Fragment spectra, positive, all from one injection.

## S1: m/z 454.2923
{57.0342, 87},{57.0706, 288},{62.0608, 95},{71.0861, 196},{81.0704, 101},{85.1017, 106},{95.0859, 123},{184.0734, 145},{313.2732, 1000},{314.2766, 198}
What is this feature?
Ion formula C21H45NO7P+; adduct and structure open. Class: Glycerophospholipids. (p = 1.00). Retention time: 2.8 min.
Peak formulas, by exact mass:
  m/z 57.0342 C3H5O+
  m/z 57.0706 C4H9+
  m/z 62.0608 C2H8NO+
  m/z 71.0861 C5H11+
  m/z 81.0704 C6H9+
  m/z 85.1017 C6H13+
  m/z 95.0859 C7H11+
  m/z 184.0734 C5H15NO4P+
  m/z 313.2732 C19H37O3+

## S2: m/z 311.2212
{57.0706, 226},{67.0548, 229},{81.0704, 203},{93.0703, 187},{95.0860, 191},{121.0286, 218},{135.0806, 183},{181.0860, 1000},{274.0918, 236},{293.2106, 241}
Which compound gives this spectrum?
Precursor ion composition C18H31O4+; no structure assigned. Retention time: 2.9 min.
Peak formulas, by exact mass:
  m/z 57.0706 C4H9+
  m/z 67.0548 C5H7+
  m/z 81.0704 C6H9+
  m/z 93.0703 C7H9+
  m/z 95.0860 C7H11+
  m/z 121.0286 C7H5O2+
  m/z 135.0806 C9H11O+
  m/z 181.0860 C10H13O3+

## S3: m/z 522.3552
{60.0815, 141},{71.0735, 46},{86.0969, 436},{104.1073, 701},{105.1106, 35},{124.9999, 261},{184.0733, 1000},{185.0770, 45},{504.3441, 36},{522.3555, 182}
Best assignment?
lysophosphatidylcholine; LPC 18:1; C26H52NO7P; [M+H]+. The chain is known only by its carbons and double bonds. Retention time: 2.9 min.
Peak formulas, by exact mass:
  m/z 60.0815 C3H10N+
  m/z 86.0969 C5H12N+
  m/z 104.1073 C5H14NO+
  m/z 124.9999 C2H6O4P+
  m/z 184.0733 C5H15NO4P+
  m/z 522.3555 C26H53NO7P+ (precursor)

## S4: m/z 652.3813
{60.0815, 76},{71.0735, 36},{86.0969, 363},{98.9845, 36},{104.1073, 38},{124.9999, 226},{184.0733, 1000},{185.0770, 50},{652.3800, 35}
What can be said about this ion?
Tentative composition C31H59NO11P+. Retention time: 2.9 min.
Peak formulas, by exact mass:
  m/z 60.0815 C3H10N+
  m/z 86.0969 C5H12N+
  m/z 124.9999 C2H6O4P+
  m/z 184.0733 C5H15NO4P+
  m/z 652.3800 C31H59NO11P+ (precursor)

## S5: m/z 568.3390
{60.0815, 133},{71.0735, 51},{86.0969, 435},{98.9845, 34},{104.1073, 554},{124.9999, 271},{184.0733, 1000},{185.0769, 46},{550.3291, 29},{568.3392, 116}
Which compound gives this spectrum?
Lipid: LPC 22:6 (C30H50NO7P, [M+H]+). Retention time: 2.8 min.
Peak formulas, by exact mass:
  m/z 60.0815 C3H10N+
  m/z 86.0969 C5H12N+
  m/z 104.1073 C5H14NO+
  m/z 124.9999 C2H6O4P+
  m/z 184.0733 C5H15NO4P+
  m/z 568.3392 C30H51NO7P+ (precursor)

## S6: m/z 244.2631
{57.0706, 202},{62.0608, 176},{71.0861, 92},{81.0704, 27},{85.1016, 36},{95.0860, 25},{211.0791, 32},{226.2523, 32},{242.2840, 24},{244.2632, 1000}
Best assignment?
Ion formula C15H34NO+; adduct and structure open. (p = 1.00). Retention time: 2.8 min.
Peak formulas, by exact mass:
  m/z 57.0706 C4H9+
  m/z 62.0608 C2H8NO+
  m/z 71.0861 C5H11+
  m/z 81.0704 C6H9+
  m/z 85.1016 C6H13+
  m/z 95.0860 C7H11+
  m/z 244.2632 C15H34NO+ (precursor)

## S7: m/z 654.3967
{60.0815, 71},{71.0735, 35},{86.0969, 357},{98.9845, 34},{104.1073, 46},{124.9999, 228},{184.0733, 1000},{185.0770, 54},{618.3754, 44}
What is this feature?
Ion formula C31H61NO11P+; adduct and structure open. Another ion of the same compound would help confirm this. (p = 0.97). Retention time: 2.8 min.
Peak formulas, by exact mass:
  m/z 60.0815 C3H10N+
  m/z 86.0969 C5H12N+
  m/z 104.1073 C5H14NO+
  m/z 124.9999 C2H6O4P+
  m/z 184.0733 C5H15NO4P+

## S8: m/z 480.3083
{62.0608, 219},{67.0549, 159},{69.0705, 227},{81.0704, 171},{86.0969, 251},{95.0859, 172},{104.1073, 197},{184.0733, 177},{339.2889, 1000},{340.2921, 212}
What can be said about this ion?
Ion formula C23H47NO7P+; adduct and structure open. Class: Glycerophospholipids. (p = 1.00). Retention time: 2.8 min.
Peak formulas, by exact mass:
  m/z 62.0608 C2H8NO+
  m/z 67.0549 C5H7+
  m/z 69.0705 C5H9+
  m/z 81.0704 C6H9+
  m/z 86.0969 C5H12N+
  m/z 95.0859 C7H11+
  m/z 104.1073 C5H14NO+
  m/z 184.0733 C5H15NO4P+
  m/z 339.2889 C21H39O3+

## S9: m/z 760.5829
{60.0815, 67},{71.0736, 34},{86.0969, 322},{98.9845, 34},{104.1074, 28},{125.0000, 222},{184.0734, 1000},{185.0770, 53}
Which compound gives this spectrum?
phosphatidylcholine; PC 34:1; C42H82NO8P; [M+H]+. Retention time: 2.8 min.
Peak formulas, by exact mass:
  m/z 60.0815 C3H10N+
  m/z 86.0969 C5H12N+
  m/z 125.0000 C2H6O4P+
  m/z 184.0734 C5H15NO4P+

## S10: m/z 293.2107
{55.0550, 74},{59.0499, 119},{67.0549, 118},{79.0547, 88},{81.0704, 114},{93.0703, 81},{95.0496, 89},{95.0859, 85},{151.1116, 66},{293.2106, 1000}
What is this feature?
Level 4: C18H29O3+. Retention time: 2.8 min.
Peak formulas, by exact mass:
  m/z 55.0550 C4H7+
  m/z 59.0499 C3H7O+
  m/z 67.0549 C5H7+
  m/z 79.0547 C6H7+
  m/z 81.0704 C6H9+
  m/z 93.0703 C7H9+
  m/z 95.0496 C6H7O+
  m/z 95.0859 C7H11+
  m/z 151.1116 C10H15O+
  m/z 293.2106 C18H29O3+ (precursor)

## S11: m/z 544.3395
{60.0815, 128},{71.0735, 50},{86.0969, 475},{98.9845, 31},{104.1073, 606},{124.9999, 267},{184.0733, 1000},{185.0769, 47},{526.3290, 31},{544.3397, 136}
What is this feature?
Lipid: LPC 20:4 (C28H50NO7P, [M+H]+). Retention time: 2.8 min.
Peak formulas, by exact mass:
  m/z 60.0815 C3H10N+
  m/z 86.0969 C5H12N+
  m/z 104.1073 C5H14NO+
  m/z 124.9999 C2H6O4P+
  m/z 184.0733 C5H15NO4P+
  m/z 544.3397 C28H51NO7P+ (precursor)

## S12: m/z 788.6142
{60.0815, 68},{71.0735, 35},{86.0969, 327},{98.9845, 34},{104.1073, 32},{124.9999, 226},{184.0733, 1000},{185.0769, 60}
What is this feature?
PC 36:1, C44H86NO8P, [M+H]+; phosphatidylcholine by its class-specific fragments. Only the total of carbons and double bonds is known. Retention time: 2.8 min.
Peak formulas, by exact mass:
  m/z 60.0815 C3H10N+
  m/z 86.0969 C5H12N+
  m/z 124.9999 C2H6O4P+
  m/z 184.0733 C5H15NO4P+

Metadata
Species: Mus musculus
Instrument: Q Exactive
Preparation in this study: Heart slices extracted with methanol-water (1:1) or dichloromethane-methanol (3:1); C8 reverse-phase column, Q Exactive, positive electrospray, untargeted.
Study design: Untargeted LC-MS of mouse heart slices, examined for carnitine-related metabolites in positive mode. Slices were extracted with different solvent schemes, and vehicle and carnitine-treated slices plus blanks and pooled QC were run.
This injection: treatment: vehicle; material: heart slices; extract: methanol-water (1:1); latitude and longitude as deposited: 35.19 N, 97.44 W; method: C8 column, positive mode, Q Exactive
Dataset: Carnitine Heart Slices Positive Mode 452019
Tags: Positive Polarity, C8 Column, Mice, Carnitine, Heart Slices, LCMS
